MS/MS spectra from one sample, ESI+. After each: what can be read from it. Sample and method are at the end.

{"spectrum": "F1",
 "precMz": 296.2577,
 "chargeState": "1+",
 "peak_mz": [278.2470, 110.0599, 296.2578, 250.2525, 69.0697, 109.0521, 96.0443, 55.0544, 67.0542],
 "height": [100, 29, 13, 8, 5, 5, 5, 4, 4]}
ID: Level 3: related to the [M+H]+ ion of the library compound, CCCCCCCCCCCCNCCCCCC(=O)O, with -H4 (-4.0313 Da). So [M+H]+ of C18H33NO2. The scaffold is a hypothesis. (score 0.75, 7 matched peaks). RT 7.6 min.
Peak assignments: 67.0542 C5H7+; 69.0697 C5H9+; 110.0599 C6H8NO+ loss of C12H26O; 278.2470 C18H32NO+ loss of H2O; 296.2578 C18H34NO2+ (precursor)

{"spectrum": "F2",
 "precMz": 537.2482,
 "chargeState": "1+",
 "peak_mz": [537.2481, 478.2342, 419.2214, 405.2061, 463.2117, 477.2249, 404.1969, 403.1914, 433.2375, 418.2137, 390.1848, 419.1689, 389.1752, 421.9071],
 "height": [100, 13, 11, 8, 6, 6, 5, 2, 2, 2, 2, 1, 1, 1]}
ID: Ion C32H33N4O4+, likely [M+H]+ of C32H32N4O4; structure open. RT 7.7 min.
Peak assignments: 390.1848 C28H24NO+ loss of C4H9N3O3; 403.1914 C27H23N4+ loss of C5H10O4; 404.1969 C24H26N3O3+ loss of C8H7NO; 405.2061 C27H25N4+ loss of C5H8O4; 463.2117 C29H27N4O2+ loss of C3H6O2; 478.2342 C30H30N4O2+•; 537.2481 C32H33N4O4+ (precursor)
Chance of each structure for C32H32N4O4 [M+H]+: C=Cc1c(C)c2cc3cc(C)c(cc4nc(cc5nc(cc1[nH]2)C(C)=C5CCC(=O)O)C(CCC(=O)O)=C4C)[nH]3 0.26; CCC1=C(C)C2=CC3=NC(=CC4=NC(=CC5=NC(=CC1=N2)C(C)=C5)C(C)=C4CCC(=O)O)C(CCC(=O)O)=C3C 0.12; C=Cc1c(C)c2cc3nc(cc4[nH]c(cc5nc(cc1[nH]2)C(C)=C5CC)c(C)c4C(=O)O)C(CCC(=O)O)=C3C 0.03; other 0.59

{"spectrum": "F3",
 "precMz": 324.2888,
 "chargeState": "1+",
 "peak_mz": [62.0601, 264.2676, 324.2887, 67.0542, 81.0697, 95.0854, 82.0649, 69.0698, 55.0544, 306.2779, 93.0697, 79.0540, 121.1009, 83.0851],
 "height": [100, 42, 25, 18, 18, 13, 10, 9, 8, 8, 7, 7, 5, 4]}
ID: Level 3: NAE 18:2 | C20H37NO2 | [M+H]+. RT 7.8 min.
Peak assignments: 55.0544 C4H7+; 62.0601 C2H8NO+; 67.0542 C5H7+; 69.0698 C5H9+; 79.0540 C6H7+; 81.0697 C6H9+; 82.0649 C5H8N+; 83.0851 C6H11+; 93.0697 C7H9+; 95.0854 C7H11+; 121.1009 C9H13+; 264.2676 C18H34N+ loss of C2H4O2; 306.2779 C20H36NO+ loss of H2O; 324.2887 C20H38NO2+ (precursor)

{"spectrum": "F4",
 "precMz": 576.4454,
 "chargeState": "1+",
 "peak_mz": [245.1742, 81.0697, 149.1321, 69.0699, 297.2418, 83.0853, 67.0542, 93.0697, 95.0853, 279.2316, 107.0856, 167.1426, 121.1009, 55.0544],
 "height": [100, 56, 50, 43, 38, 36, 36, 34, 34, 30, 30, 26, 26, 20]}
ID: Ion C31H62NO8+, likely [M+NH4]+ of C31H58O8; structure open. RT 7.8 min.
Peak assignments: 55.0544 C4H7+; 67.0542 C5H7+; 69.0699 C5H9+; 81.0697 C6H9+; 83.0853 C6H11+; 93.0697 C7H9+; 95.0853 C7H11+; 107.0856 C8H11+; 121.1009 C9H13+; 149.1321 C11H17+; 167.1426 C11H19O+; 245.1742 C13H25O4+; 279.2316 C18H31O2+; 297.2418 C18H33O3+

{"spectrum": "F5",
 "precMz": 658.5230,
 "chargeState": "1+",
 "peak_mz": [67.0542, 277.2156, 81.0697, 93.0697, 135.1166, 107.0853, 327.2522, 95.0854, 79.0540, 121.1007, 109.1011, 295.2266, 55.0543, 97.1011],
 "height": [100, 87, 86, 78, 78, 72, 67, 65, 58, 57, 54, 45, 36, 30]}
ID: Ion C37H72NO8+, likely [M+NH4]+ of C37H68O8; structure open. RT 7.9 min.
Peak assignments: 55.0543 C4H7+; 67.0542 C5H7+; 79.0540 C6H7+; 81.0697 C6H9+; 93.0697 C7H9+; 95.0854 C7H11+; 97.1011 C7H13+; 107.0853 C8H11+; 109.1011 C8H13+; 121.1007 C9H13+; 135.1166 C10H15+; 277.2156 C18H29O2+; 295.2266 C18H31O3+; 327.2522 C19H35O4+

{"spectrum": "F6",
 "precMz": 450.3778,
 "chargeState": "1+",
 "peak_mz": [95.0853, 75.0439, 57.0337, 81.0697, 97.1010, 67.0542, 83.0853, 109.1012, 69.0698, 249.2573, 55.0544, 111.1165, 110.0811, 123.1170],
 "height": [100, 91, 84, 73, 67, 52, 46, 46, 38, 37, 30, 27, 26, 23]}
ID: Ion C24H52NO6+, likely [M+NH4]+ of C24H48O6; structure open. RT 8.0 min.
Peak assignments: 55.0544 C4H7+; 57.0337 C3H5O+; 67.0542 C5H7+; 69.0698 C5H9+; 75.0439 C3H7O2+; 81.0697 C6H9+; 83.0853 C6H11+; 95.0853 C7H11+; 97.1010 C7H13+; 109.1012 C8H13+; 111.1165 C8H15+; 123.1170 C9H15+

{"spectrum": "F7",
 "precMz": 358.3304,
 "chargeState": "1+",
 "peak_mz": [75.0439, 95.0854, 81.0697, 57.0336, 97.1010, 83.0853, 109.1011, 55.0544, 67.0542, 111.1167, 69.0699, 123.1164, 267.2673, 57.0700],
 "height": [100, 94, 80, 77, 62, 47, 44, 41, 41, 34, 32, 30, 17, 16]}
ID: Ion C21H44NO3+, likely [M+NH4]+ of C21H40O3; structure open. RT 8.0 min.
Peak assignments: 55.0544 C4H7+; 57.0336 C3H5O+; 57.0700 C4H9+; 67.0542 C5H7+; 69.0699 C5H9+; 75.0439 C3H7O2+; 81.0697 C6H9+; 83.0853 C6H11+; 95.0854 C7H11+; 97.1010 C7H13+; 109.1011 C8H13+; 111.1167 C8H15+; 123.1164 C9H15+; 267.2673 C18H35O+ loss of C3H9NO2

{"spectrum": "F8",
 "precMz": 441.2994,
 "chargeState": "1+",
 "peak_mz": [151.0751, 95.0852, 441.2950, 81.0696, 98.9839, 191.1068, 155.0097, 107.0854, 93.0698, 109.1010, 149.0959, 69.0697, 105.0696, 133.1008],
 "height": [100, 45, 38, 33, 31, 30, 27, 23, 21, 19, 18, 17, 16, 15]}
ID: Level 4: C28H41O4+. RT 8.1 min.
Peak assignments: 69.0697 C5H9+; 81.0696 C6H9+; 93.0698 C7H9+; 95.0852 C7H11+; 105.0696 C8H9+; 107.0854 C8H11+; 109.1010 C8H13+; 133.1008 C10H13+; 149.0959 C10H13O+; 151.0751 C9H11O2+; 191.1068 C12H15O2+; 441.2950 C28H41O4+ (precursor)

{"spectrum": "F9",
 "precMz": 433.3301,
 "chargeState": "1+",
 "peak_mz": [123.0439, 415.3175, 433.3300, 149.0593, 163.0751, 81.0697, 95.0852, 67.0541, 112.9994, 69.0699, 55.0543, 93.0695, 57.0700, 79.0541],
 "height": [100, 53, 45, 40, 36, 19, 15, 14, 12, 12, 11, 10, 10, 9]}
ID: Composition C27H45O4+; not identified further. RT 8.2 min.
Peak assignments: 55.0543 C4H7+; 57.0700 C4H9+; 67.0541 C5H7+; 69.0699 C5H9+; 79.0541 C6H7+; 81.0697 C6H9+; 93.0695 C7H9+; 95.0852 C7H11+; 123.0439 C7H7O2+; 149.0593 C9H9O2+; 163.0751 C10H11O2+; 433.3300 C27H45O4+ (precursor)

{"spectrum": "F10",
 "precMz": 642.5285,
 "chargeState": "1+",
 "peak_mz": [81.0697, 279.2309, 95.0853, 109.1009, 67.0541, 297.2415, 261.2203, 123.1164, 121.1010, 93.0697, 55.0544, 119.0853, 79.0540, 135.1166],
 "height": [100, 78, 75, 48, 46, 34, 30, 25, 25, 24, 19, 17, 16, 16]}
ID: Best ion formula, uncertain: C37H72NO7+. RT 8.6 min.
Peak assignments: 55.0544 C4H7+; 67.0541 C5H7+; 79.0540 C6H7+; 81.0697 C6H9+; 93.0697 C7H9+; 95.0853 C7H11+; 109.1009 C8H13+; 119.0853 C9H11+; 121.1010 C9H13+; 123.1164 C9H15+; 135.1166 C10H15+; 261.2203 C18H29O+; 279.2309 C18H31O2+; 297.2415 C18H33O3+

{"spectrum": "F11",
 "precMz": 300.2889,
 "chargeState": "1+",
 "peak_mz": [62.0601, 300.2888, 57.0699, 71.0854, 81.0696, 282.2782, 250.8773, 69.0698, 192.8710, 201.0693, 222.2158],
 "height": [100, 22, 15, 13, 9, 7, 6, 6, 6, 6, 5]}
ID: [M+H]+ of NAE 16:0, C18H37NO2 (rule-based lipid annotation). The spectrum gives chain length, not branching or attachment site. RT 8.9 min.
Peak assignments: 57.0699 C4H9+; 62.0601 C2H8NO+; 69.0698 C5H9+; 71.0854 C5H11+; 81.0696 C6H9+; 282.2782 C18H36NO+ loss of H2O; 300.2888 C18H38NO2+ (precursor)

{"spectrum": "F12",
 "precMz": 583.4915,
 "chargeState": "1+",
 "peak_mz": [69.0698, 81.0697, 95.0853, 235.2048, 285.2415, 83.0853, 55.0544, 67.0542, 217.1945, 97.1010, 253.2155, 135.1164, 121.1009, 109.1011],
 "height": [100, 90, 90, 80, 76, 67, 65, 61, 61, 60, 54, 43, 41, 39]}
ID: Ion C35H67O6+; neutral C35H66O6, RDBE 3; structure open. RT 9.1 min.
Peak assignments: 55.0544 C4H7+; 67.0542 C5H7+; 69.0698 C5H9+; 81.0697 C6H9+; 83.0853 C6H11+; 95.0853 C7H11+; 97.1010 C7H13+; 109.1011 C8H13+; 121.1009 C9H13+; 135.1164 C10H15+; 217.1945 C16H25+; 235.2048 C16H27O+; 253.2155 C16H29O2+; 285.2415 C17H33O3+

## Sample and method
Organism: Mus musculus
Mass spectrometer: Q Exactive
Preparation in this study: Tissue and feces homogenized in PBS, extracted with cold 70% methanol, diluted 1:1 with internal standard; C18 UPLC (12 min gradient), Q Exactive positive mode data-dependent MS/MS.
Material: feces
Genotype: wild type
Extract: 70% methanol
Project: BAAT knockout mouse metabolome
